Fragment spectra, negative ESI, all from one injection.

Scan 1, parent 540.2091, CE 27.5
strong (>30%): 165.056 [C9H9O3-] 164.072 [C9H10NO2-] 147.045 [C9H7O2-]
medium (5-30%): 327.109 [C15H19O8-] 195.066 [C10H11O4-] 164.048 150.032 [C8H6O3-•] 149.025 [C8H5O3-] 72.009 [C2H2NO2-]
weak (<5%): 300.999 161.046 121.030 78.959 71.014
Which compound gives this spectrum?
Formula C25H35NO12 ([M-H]-), rings plus double bonds: 9. No structure assigned.

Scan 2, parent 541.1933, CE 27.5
strong (>30%): 541.192 [C25H33O13- precursor] 389.182 [C18H29O9- (loss of C7H4O4)] 227.129 [C12H19O4-] 183.139 [C11H19O2-] 169.014 [C7H5O5-] 125.025 [C6H5O3-] 59.014 [C2H3O2-]
medium (5-30%): 523.182 [C25H31O12- (loss of H2O)] 329.161 [C16H25O7-] 299.152 269.140 [C14H21O5-] 225.150 [C13H21O3-] 209.119 [C12H17O3-] 197.155 [C12H21O2-] 165.129 [C11H17O-] 151.004 124.017 123.009 113.024 [C5H5O3-] 107.014 101.025 [C4H5O3-] 73.029 [C3H5O2-] 71.014 [C3H3O2-] 61.988
weak (<5%): 211.025 [C9H7O6-] 207.140 [C13H19O2-] 89.024 85.030
What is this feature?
Likely formula C25H34O13 ([M-H]-, ion C25H33O13-).

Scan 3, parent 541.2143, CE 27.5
strong (>30%): 481.192 [C20H33O13- (loss of C2H4O2)] 421.172 [C18H29O11- (loss of C4H8O4)] 379.161 [C16H27O10- (loss of C6H10O5)] 217.108 [C10H17O5-] 155.108 [C9H15O2-] 143.072 [C7H11O3-] 125.061 [C7H9O2-] 73.030 [C3H5O2-]
medium (5-30%): 541.214 [C22H37O15- precursor] 509.058 466.029 451.182 [C19H31O12- (loss of C3H6O3)] 450.997 449.036 319.140 [C14H23O8-] 301.000 289.130 [C13H21O7-] 275.020 [C13H7O7-] 259.119 [C12H19O6-] 221.067 [C8H13O7-] 199.098 [C10H15O4-] 169.015 [C7H5O5-] 125.025 [C6H5O3-] 123.009 101.025 [C4H5O3-] 97.066 [C6H9O-] 96.960 59.014 [C2H3O2-]
What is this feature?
The ion is C22H37O15-.

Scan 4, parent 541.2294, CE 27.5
strong (>30%): 541.229 [C26H37O12- precursor]
medium (5-30%): 169.014 [C7H5O5-] 151.004 125.025 [C6H5O3-] 124.017 [C6H4O3-•] 123.009
weak (<5%): 450.995 313.055 271.046 [C11H11O8-] 211.025 [C9H7O6-] 168.006 [C7H4O5-•] 155.108 [C9H15O2-] 153.019 [C7H5O4-] 141.020 [C6H5O4-] 140.012 139.004 113.025 [C5H5O3-] 111.009 [C5H3O3-] 107.014 101.024 [C4H5O3-] 97.030 [C5H5O2-] 95.014 [C5H3O2-] 85.029 [C4H5O2-] 83.014 [C4H3O2-] 79.019 73.030 71.014 [C3H3O2-] 59.014 [C2H3O2-]
What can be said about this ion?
Likely formula C26H38O12 ([M-H]-, ion C26H37O12-).

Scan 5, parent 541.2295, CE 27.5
strong (>30%): 541.229 [C26H37O12- precursor] 88.988 [C2HO4-]
medium (5-30%): 169.014 [C7H5O5-] 151.004 125.025 [C6H5O3-] 124.017 [C6H4O3-•] 123.009 89.024 [C3H5O3-] 60.993 [CHO3-] 59.014 [C2H3O2-]
weak (<5%): 481.310 313.057 300.999 168.007 141.019 140.012 139.003 135.045 113.025 107.014 95.014 71.014
Identity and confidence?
Likely formula C26H38O12 ([M-H]-, ion C26H37O12-).

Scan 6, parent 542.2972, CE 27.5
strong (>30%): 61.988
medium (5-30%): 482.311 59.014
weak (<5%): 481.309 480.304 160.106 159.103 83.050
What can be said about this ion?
Unknown.

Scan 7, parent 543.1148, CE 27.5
strong (>30%): 543.115 [C26H23O13- precursor] 313.057 [C13H13O9-] 229.051 [C13H9O4-] 185.061 [C12H9O2-] 169.014 [C7H5O5-] 135.045 [C8H7O2-] 125.025 [C6H5O3-] 109.030 [C6H5O2-]
medium (5-30%): 391.104 [C19H19O9- (loss of C7H4O4)] 168.006 151.004 124.017 [C6H4O3-•] 123.046 [C7H7O2-] 123.009 108.022 107.014 101.025 [C4H5O3-] 96.960 71.014 [C3H3O2-] 61.988 59.014 [C2H3O2-]
weak (<5%): 480.119 230.053 211.025 [C9H7O6-] 113.024 [C5H5O3-] 89.024 [C3H5O3-] 85.029 [C4H5O2-] 73.029 [C3H5O2-]
Which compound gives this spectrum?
The ion is C26H23O13-.

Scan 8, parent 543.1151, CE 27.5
strong (>30%): 543.115 [C26H23O13- precursor] 229.051 [C13H9O4-] 169.014 [C7H5O5-] 125.025 [C6H5O3-]
medium (5-30%): 313.057 [C13H13O9-] 185.061 [C12H9O2-] 151.004 145.030 [C9H5O2-] 143.050 [C10H7O-] 123.009 107.014 65.003 [C4HO-] 61.988
weak (<5%): 321.207 299.992 287.093 271.045 253.050 [C15H9O4-] 211.024 [C9H7O6-] 168.007 161.061 [C10H9O2-] 151.040 124.017 119.051 [C8H7O-] 83.014 [C4H3O2-] 78.919 71.014 [C3H3O2-] 59.014 [C2H3O2-]
What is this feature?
The ion is C26H23O13-.

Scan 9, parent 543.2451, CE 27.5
strong (>30%): 543.245 [C26H39O12- precursor]
medium (5-30%): 169.014 [C7H5O5-] 151.004 125.025 [C6H5O3-] 124.017 [C6H4O3-•] 123.009
weak (<5%): 450.995 313.056 [C13H13O9-] 300.999 275.021 271.046 [C11H11O8-] 211.025 [C9H7O6-] 168.006 [C7H4O5-•] 141.020 [C6H5O4-] 140.012 139.004 113.024 [C5H5O3-] 111.009 [C5H3O3-] 107.014 101.024 [C4H5O3-] 95.014 [C5H3O2-] 89.025 [C3H5O3-] 88.988 [C2HO4-] 85.030 [C4H5O2-] 72.993 [C2HO3-] 71.014 [C3H3O2-] 67.019 [C4H3O-] 59.014 [C2H3O2-]
Best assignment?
Likely formula C26H40O12 ([M-H]-, ion C26H39O12-).

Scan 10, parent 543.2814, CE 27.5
strong (>30%): 307.192 [C18H27O4-] 289.181 [C18H25O3-] 253.093 [C9H17O8-] 209.119 [C12H17O3-]
medium (5-30%): 289.213 245.191 [C17H25O-] 237.113 [C13H17O4-] 191.145 [C13H19O-] 185.118 [C10H17O3-] 169.124 [C10H17O2-] 163.113 [C11H15O-] 161.046 [C6H9O5-] 101.024 [C4H5O3-] 89.024 [C3H5O3-] 71.014 [C3H3O2-] 59.014 [C2H3O2-]
weak (<5%): 424.521 308.197 300.997 290.184 235.082 207.102 [C12H15O3-] 171.103 [C9H15O3-] 135.082 121.067 119.035 97.066 [C6H9O-] 73.029 [C3H5O2-]
Which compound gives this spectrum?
The ion is C27H43O11-.

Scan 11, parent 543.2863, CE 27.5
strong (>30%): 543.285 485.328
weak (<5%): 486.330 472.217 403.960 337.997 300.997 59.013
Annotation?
No confident match or formula.

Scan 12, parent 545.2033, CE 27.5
strong (>30%): 545.203 [C28H33O11- precursor] 271.046 [C11H11O8-] 211.025 [C9H7O6-] 169.015 [C7H5O5-]
medium (5-30%): 331.068 [C13H15O10-] 168.007 [C7H4O5-•] 125.025 [C6H5O3-] 124.017 [C6H4O3-•] 59.014 [C2H3O2-]
weak (<5%): 272.049 167.035 140.012 139.004 123.009 115.921 111.009 107.014 82.954 71.014
Identity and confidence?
Ion formula probably C28H33O11-.

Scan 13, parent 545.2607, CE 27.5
strong (>30%): 545.261 [C26H41O12- precursor]
medium (5-30%): 362.186 113.025 [C5H5O3-] 101.024 [C4H5O3-] 99.009 [C4H3O3-] 96.970 96.960 89.025 [C3H5O3-] 85.030 [C4H5O2-] 73.030 [C3H5O2-] 71.014 [C3H3O2-] 59.014 [C2H3O2-]
weak (<5%): 413.219 [C21H33O8- (loss of C5H8O4)] 235.172 161.045 [C6H9O5-] 138.093 125.024 [C6H5O3-] 123.009 97.029 [C5H5O2-] 96.975 96.955 95.014 [C5H3O2-] 87.008 [C3H3O3-] 83.014 [C4H3O2-] 78.959 75.009 [C2H3O3-] 61.988 57.034 [C3H5O-]
What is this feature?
The ion is C26H41O12-.

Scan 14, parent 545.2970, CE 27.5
strong (>30%): 309.207 [C18H29O4-] 291.197 [C18H27O3-] 253.093 [C9H17O8-] 197.118 [C11H17O3-]
medium (5-30%): 211.134 [C12H19O3-] 199.134 [C11H19O3-] 169.123 [C10H17O2-] 161.046 [C6H9O5-] 113.024 [C5H5O3-] 111.082 [C7H11O-] 101.025 [C4H5O3-] 99.046 [C5H7O2-] 89.025 [C3H5O3-] 84.951 82.954 71.014 [C3H3O2-] 59.014 [C2H3O2-] 57.034 [C3H5O-]
weak (<5%): 327.217 310.210 265.181 263.202 [C17H27O2-] 198.122 125.025 [C6H5O3-] 119.035 85.030 73.029 61.988
Best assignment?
The ion is C27H45O11-.

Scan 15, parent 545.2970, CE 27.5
strong (>30%): 157.087 [C8H13O3-]
medium (5-30%): 139.077 [C8H11O2-] 127.077 [C7H11O2-]
weak (<5%): 71.014 59.014
Identity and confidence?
The ion is C27H45O11-.

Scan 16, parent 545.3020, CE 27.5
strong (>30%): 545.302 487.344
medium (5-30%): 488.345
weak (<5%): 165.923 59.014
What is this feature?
Unknown.

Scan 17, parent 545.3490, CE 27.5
strong (>30%): 59.014 [C2H3O2-]
medium (5-30%): 485.328 [C30H45O5- (loss of C2H4O2)]
Annotation?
Likely formula C32H50O7 ([M-H]-, ion C32H49O7-).
Chance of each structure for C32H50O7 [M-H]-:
- Byssochlamysol, CC(=O)OC1CCC2(C)C(C1)C(=O)C(O)C1C3CC(OC(C)=O)C(C(C)C=CC(C)C(C)C)C3(C)CC(O)C12: 8%
- CC(=O)OC1CC2C(C)(C(=O)O)C(O)CCC23CC32CCC3(C)C(C(C)CC=CC(C)(C)OO)CCC3(C)C12: 5%
- CC(=O)OC(CC=C(C)C(=O)O)C(C)C1CCC2(C)C3=C(CCC12C)C(C)(CCC(=O)O)C(C(C)(C)O)CC3 (in silico): 4%
- something else: 83%

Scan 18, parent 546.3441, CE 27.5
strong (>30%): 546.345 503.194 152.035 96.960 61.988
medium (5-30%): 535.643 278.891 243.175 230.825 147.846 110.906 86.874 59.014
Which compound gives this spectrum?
Not annotated.

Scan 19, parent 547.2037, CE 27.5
strong (>30%): 427.161 [C20H27O10- (loss of C4H8O4)] 385.150 [C18H25O9- (loss of C6H10O5)] 325.129 [C16H21O7-] 295.119 [C15H19O6-] 265.108 [C14H17O5-] 221.118 [C13H17O3-] 221.067 [C8H13O7-] 193.123 [C12H17O2-] 179.108 [C11H15O2-] 101.025 [C4H5O3-] 59.014 [C2H3O2-]
medium (5-30%): 487.181 [C22H31O12- (loss of C2H4O2)] 484.190 223.098 [C12H15O4-] 177.129 [C12H17O-] 165.129 [C11H17O-] 161.045 [C6H9O5-] 159.118 [C12H15-] 147.118 [C11H15-] 135.118 [C10H15-] 125.024 [C6H5O3-] 113.025 [C5H5O3-] 97.030 [C5H5O2-] 89.025 [C3H5O3-] 87.045 [C4H7O2-] 85.030 [C4H5O2-] 73.029 [C3H5O2-] 71.014 [C3H3O2-]
Identity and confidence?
The ion is C24H35O14-.

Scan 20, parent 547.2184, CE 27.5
strong (>30%): 263.129 [C15H19O4-] 245.118 [C15H17O3-] 219.139 [C14H19O2-] 201.129 [C14H17O-] 139.040 [C7H7O3-] 124.017 [C6H4O3-•] 123.009
medium (5-30%): 407.172 [C21H27O8- (loss of C7H8O3)] 301.094 [C13H17O8-] 299.077 [C13H15O8-] 239.056 [C11H11O6-] 230.095 204.116 [C13H16O2-•] 203.107 [C13H15O2-] 197.046 [C9H9O5-] 161.046 [C6H9O5-] 151.076 [C9H11O2-] 139.077 [C8H11O2-] 138.032 [C7H6O3-•] 125.061 [C7H9O2-] 121.030 [C7H5O2-] 113.025 [C5H5O3-] 101.024 [C4H5O3-] 96.960 85.030 [C4H5O2-] 73.029 [C3H5O2-] 71.014 [C3H3O2-] 59.014 [C2H3O2-]
Identity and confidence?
Likely formula C28H36O11 ([M-H]-, ion C28H35O11-).

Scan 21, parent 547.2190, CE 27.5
strong (>30%): 263.129 [C15H19O4-] 245.118 [C15H17O3-] 219.139 [C14H19O2-] 201.129 [C14H17O-] 161.046 [C6H9O5-] 139.040 [C7H7O3-] 124.017 [C6H4O3-•] 71.014 [C3H3O2-]
medium (5-30%): 547.217 [C28H35O11- precursor] 301.093 [C13H17O8-] 230.095 204.116 [C13H16O2-•] 203.108 [C13H15O2-] 185.098 [C13H13O-] 170.018 169.014 [C7H5O5-] 163.076 [C10H11O2-] 151.077 [C9H11O2-] 139.076 [C8H11O2-] 138.033 [C7H6O3-•] 125.061 [C7H9O2-] 125.025 [C6H5O3-] 123.009 113.025 [C5H5O3-] 101.024 [C4H5O3-] 85.030 [C4H5O2-] 73.029 [C3H5O2-] 59.014 [C2H3O2-]
What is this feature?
Likely formula C28H36O11 ([M-H]-, ion C28H35O11-).

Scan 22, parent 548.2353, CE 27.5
strong (>30%): 61.988 59.014 [C2H3O2-]
medium (5-30%): 71.014 [C3H3O2-]
weak (<5%): 488.334 177.019 145.014 125.025 123.009 113.025 [C5H5O3-] 101.025 [C4H5O3-] 89.024
Which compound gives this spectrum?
Ion formula probably C24H38NO13-.

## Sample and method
Species named by the depositors: Stachyurus yunnanensis
MS platform: Q Exactive
Dataset: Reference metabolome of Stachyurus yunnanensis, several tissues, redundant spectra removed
